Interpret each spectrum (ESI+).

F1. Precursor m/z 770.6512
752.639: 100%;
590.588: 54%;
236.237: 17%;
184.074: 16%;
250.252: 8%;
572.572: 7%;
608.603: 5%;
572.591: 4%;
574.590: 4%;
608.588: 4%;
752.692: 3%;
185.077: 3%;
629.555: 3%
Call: Ion C45H88NO8+, likely [M+H]+ of C45H87NO8; structure open. Likely class: Sphingolipids. Estimated probability 0.96. Retention 459 s.
Assigned peaks: 184.074: C9H12O4+• | 236.237: C16H30N+ | 574.590: C39H76NO+ | 590.588: C39H76NO2+ | 752.639: C45H86NO7+ loss of H2O

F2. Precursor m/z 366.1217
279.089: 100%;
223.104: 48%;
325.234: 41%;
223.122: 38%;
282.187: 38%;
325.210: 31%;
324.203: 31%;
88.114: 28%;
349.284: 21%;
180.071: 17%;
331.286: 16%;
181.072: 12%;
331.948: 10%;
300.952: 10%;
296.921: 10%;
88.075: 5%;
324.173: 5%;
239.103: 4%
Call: Not annotated. Retention 190 s.

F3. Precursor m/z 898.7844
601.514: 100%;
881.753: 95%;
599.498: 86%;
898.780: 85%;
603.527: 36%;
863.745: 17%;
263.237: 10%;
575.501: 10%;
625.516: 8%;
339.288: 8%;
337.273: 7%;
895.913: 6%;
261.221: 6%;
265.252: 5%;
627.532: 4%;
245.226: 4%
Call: Precursor ion composition C57H104NO6+; no structure assigned. Retention 612 s.
Assigned peaks: 261.221: C18H29O+ | 263.237: C18H31O+ | 265.252: C18H33O+ | 337.273: C21H37O3+ | 339.288: C21H39O3+ | 575.501: C37H67O4+ | 625.516: C41H69O4+ | 627.532: C41H71O4+ | 863.745: C57H99O5+ loss of H2O + NH3 | 898.780: C57H104NO6+ precursor

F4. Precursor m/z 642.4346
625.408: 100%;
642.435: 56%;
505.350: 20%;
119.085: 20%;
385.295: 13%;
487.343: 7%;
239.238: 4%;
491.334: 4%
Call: Formula C38H56O7 ([M+NH4]+), rings plus double bonds: 11. No structure assigned. Retention 274 s.
Assigned peaks: 119.085: C9H11+ | 239.238: C16H31O+ | 385.295: C22H41O5+ | 487.343: C30H47O5+ | 505.350: C30H49O6+ | 625.408: C38H57O7+ loss of NH3 | 642.435: C38H60NO7+ precursor

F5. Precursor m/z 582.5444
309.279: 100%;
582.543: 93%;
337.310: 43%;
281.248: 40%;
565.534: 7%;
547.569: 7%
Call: Ion C36H72NO4+, likely [M+NH4]+ of C36H68O4; structure open. Estimated probability 0.98. Retention 540 s.
Assigned peaks: 281.248: C18H33O2+ | 309.279: C20H37O2+ | 337.310: C22H41O2+ | 582.543: C36H72NO4+ precursor

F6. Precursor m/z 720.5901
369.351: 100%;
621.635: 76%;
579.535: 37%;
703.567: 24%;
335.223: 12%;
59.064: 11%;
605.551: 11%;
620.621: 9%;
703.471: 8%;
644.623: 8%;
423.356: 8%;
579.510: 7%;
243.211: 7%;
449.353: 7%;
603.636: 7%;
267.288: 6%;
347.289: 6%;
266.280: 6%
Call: The ion is C45H79NNaO4+. This ion alone may not settle the call. Estimated probability 0.94. Retention 525 s.
Assigned peaks: 243.211: C18H27+ | 335.223: C20H31O4+ | 579.510: C38H68NaO2+ | 703.567: C45H76NaO4+ loss of NH3

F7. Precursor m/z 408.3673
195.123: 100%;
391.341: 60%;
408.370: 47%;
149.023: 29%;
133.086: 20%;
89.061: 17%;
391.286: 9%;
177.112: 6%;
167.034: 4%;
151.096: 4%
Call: Ion C22H50NO5+, likely [M+NH4]+ of C22H46O5; structure open. Likely class: Organooxygen compounds. Estimated probability 0.96. Retention 152 s.
Assigned peaks: 151.096: C6H15O4+ | 195.123: C8H19O5+ | 391.341: C22H47O5+ loss of NH3 | 408.370: C22H50NO5+ precursor
Ranked candidates for C22H46O5 [M+NH4]+: 2-[2-[2-(2-tetradecoxyethoxy)ethoxy]ethoxy]ethanol, CCCCCCCCCCCCCCOCCOCCOCCOCCO 50% | none of these 50%

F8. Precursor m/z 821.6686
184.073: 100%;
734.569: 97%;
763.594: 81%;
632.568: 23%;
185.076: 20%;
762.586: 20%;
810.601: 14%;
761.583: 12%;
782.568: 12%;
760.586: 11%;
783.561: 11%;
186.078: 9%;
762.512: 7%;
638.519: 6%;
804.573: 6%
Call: The ion is C45H94N2O8P+. Estimated probability 0.97. Retention 394 s.
Assigned peaks: 184.073: C5H15NO4P+ | 734.569: C40H81NO8P+ loss of C5H13N | 763.594: C41H84N2O8P+ loss of C4H10

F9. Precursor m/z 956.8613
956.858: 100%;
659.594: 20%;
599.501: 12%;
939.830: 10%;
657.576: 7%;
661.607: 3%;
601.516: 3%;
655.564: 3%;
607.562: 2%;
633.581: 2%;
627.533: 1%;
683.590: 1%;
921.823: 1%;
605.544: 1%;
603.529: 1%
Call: Level 4: C61H114NO6+. Retention 654 s.
Assigned peaks: 599.501: C39H67O4+ | 627.533: C41H71O4+ | 633.581: C41H77O4+ | 655.564: C43H75O4+ | 921.823: C61H109O5+ loss of H2O + NH3 | 956.858: C61H114NO6+ precursor

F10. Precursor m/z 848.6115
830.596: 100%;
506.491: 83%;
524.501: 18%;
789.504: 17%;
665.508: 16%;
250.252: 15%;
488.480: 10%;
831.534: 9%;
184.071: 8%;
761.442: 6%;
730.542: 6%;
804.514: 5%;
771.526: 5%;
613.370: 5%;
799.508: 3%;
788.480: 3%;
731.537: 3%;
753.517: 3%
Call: Ion C45H86NO13+, likely [M+H]+ of C45H85NO13; structure open. Likely class: Sphingolipids. Estimated probability 0.98. Retention 330 s.
Assigned peaks: 250.252: C17H32N+ | 506.491: C33H64NO2+ | 524.501: C33H66NO3+ | 771.526: C42H75O12+ loss of C3H11NO | 830.596: C45H84NO12+ loss of H2O

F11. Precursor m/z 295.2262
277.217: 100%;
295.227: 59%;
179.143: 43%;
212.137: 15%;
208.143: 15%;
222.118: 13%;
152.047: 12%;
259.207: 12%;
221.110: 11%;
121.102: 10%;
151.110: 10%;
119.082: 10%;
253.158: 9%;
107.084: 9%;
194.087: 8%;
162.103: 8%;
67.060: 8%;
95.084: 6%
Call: Ion C18H31O3+, likely [M+H]+ of C18H30O3; structure open. Estimated probability 0.90. Retention 565 s.
Assigned peaks: 179.143: C12H19O+ | 259.207: C18H27O+ loss of 2 H2O | 277.217: C18H29O2+ loss of H2O | 295.227: C18H31O3+ precursor

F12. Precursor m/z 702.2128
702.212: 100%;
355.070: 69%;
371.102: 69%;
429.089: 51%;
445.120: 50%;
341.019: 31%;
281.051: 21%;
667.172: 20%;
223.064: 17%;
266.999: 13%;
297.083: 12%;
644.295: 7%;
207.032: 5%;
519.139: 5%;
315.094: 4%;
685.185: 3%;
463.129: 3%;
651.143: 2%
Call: No confident match or formula. Retention 284 s.

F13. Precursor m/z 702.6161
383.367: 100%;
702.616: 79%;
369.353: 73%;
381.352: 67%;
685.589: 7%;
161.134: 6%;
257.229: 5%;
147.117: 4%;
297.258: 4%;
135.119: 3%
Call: Level 3: CE 21:5 | C48H76O2 | [M+NH4]+. The chain is known only by its carbons and double bonds. Retention 627 s.
Assigned peaks: 161.134: C12H17+ | 369.353: C27H45+ | 381.352: C28H45+ | 383.367: C28H47+ | 685.589: C48H77O2+ loss of NH3 | 702.616: C48H80NO2+ precursor

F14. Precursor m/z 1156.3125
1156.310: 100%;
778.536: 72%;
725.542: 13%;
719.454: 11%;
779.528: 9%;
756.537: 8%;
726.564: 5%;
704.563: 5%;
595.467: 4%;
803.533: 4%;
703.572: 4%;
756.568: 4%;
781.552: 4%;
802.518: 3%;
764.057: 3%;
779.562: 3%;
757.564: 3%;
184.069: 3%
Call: No annotation. Retention 341 s.

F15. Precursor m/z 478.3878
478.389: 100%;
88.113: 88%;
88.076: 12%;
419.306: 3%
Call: The ion is C29H52NO4+. Estimated probability 0.97. Retention 186 s.
Assigned peaks: 88.076: C4H10NO+ | 88.113: C5H14N+ | 478.389: C29H52NO4+ precursor

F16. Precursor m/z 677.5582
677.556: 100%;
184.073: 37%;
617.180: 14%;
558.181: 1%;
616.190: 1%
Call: [M+H]+ of SM 32:0;O2, C37H77N2O6P (rule-based lipid annotation). Retention 324 s.
Assigned peaks: 184.073: C5H15NO4P+ | 677.556: C37H78N2O6P+ precursor

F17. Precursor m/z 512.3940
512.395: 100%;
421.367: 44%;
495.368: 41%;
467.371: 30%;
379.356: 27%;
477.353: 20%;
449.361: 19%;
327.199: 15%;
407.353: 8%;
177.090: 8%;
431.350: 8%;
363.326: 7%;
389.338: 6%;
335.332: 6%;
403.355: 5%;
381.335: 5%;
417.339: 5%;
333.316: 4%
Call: Ion C29H54NO6+, likely [M+NH4]+ of C29H50O6; structure open. Estimated probability 0.88. Retention 226 s.
Assigned peaks: 333.316: C23H41O+ | 335.332: C23H43O+ | 363.326: C24H43O2+ | 379.356: C25H47O2+ | 381.335: C24H45O3+ | 407.353: C26H47O3+ | 417.339: C27H45O3+ loss of C2H9NO3 | 421.367: C27H49O3+ loss of C2H5NO3 | 431.350: C28H47O3+ loss of CH7NO3 | 449.361: C28H49O4+ loss of CH5NO2 | 467.371: C28H51O5+ loss of CH3NO | 495.368: C29H51O6+ loss of NH3 | 512.395: C29H54NO6+ precursor

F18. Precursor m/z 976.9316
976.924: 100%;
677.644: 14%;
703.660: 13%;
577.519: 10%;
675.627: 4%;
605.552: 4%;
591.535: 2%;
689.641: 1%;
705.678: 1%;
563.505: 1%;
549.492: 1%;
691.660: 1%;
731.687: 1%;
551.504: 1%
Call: Ion C62H122NO6+, likely [M+NH4]+ of C62H118O6; structure open. Likely class: Glycerolipids. Estimated probability 1.00. Retention 700 s.
Assigned peaks: 563.505: C36H67O4+ | 577.519: C37H69O4+ | 591.535: C38H71O4+ | 605.552: C39H73O4+ | 675.627: C44H83O4+ | 677.644: C44H85O4+ | 689.641: C45H85O4+ | 703.660: C46H87O4+ | 705.678: C46H89O4+ | 976.924: C62H122NO6+ precursor

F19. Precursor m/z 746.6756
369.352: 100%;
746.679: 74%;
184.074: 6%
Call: cholesteryl ester; CE 24:4; C51H84O2; [M+NH4]+. Retention 666 s.
Assigned peaks: 369.352: C27H45+ | 746.679: C51H88NO2+ precursor

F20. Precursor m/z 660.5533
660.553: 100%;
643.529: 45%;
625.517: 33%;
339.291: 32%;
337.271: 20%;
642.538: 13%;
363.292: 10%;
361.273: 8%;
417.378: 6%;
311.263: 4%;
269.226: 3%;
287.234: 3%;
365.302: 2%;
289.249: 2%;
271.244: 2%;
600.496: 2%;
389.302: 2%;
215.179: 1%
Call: The ion is C41H74NO5+. Likely class: Glycerolipids. Estimated probability 1.00. Retention 449 s.
Assigned peaks: 269.226: C20H29+ | 271.244: C20H31+ | 339.291: C21H39O3+ | 361.273: C23H37O3+ | 363.292: C26H37N+• | 600.496: C38H66NO4+ loss of C3H8O | 625.517: C41H69O4+ loss of H2O + NH3 | 643.529: C41H71O5+ loss of NH3 | 660.553: C41H74NO5+ precursor

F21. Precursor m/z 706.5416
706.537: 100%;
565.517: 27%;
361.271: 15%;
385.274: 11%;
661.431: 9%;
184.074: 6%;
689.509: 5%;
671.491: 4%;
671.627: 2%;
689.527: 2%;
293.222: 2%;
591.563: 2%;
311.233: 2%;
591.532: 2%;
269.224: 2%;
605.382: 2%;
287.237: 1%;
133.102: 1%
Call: The ion is C38H77NO8P+. Likely class: Glycerophospholipids. Estimated probability 0.98. Retention 420 s.
Assigned peaks: 184.074: C5H15NO4P+ | 287.237: C20H31O+ | 311.233: C15H36O4P+ | 385.274: C25H37O3+ | 565.517: C36H69O4+ | 689.509: C38H74O8P+ loss of NH3 | 706.537: C38H77NO8P+ precursor

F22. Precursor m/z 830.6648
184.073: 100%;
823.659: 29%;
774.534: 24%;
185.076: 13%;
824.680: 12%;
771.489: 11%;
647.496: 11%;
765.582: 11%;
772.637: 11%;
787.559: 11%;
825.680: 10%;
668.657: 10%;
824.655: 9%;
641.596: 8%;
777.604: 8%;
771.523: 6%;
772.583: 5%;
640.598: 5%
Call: Lipid: PC 39:1 (C47H92NO8P, [M+H]+). Retention 477 s.
Assigned peaks: 184.073: C5H15NO4P+ | 668.657: C42H86NO4+ | 772.583: C43H83NO8P+ loss of C4H10

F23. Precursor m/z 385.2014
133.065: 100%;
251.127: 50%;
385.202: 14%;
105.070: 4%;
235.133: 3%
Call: The ion is C23H29O5+. Estimated probability 0.99. Retention 53 s.
Assigned peaks: 133.065: C9H9O+ | 251.127: C14H19O4+ | 385.202: C23H29O5+ precursor

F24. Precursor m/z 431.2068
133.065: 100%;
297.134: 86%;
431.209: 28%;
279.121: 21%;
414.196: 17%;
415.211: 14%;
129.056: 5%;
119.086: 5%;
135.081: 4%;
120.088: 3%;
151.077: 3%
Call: Ion C24H31O7+, likely [M+H]+ of C24H30O7; structure open. Estimated probability 0.97. Retention 35 s.
Assigned peaks: 119.086: C9H11+ | 133.065: C9H9O+ | 297.134: C15H21O6+ | 431.209: C24H31O7+ precursor

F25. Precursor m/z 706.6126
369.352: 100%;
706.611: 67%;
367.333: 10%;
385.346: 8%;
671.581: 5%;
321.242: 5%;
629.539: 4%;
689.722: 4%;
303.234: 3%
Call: [M+NH4]+ of CE 20:4;O, C47H76O3. Estimated probability 0.97. Retention 584 s.
Assigned peaks: 321.242: C20H33O3+ | 369.352: C27H45+ | 385.346: C27H45O+ | 671.581: C47H75O2+ loss of H2O + NH3 | 706.611: C47H80NO3+ precursor

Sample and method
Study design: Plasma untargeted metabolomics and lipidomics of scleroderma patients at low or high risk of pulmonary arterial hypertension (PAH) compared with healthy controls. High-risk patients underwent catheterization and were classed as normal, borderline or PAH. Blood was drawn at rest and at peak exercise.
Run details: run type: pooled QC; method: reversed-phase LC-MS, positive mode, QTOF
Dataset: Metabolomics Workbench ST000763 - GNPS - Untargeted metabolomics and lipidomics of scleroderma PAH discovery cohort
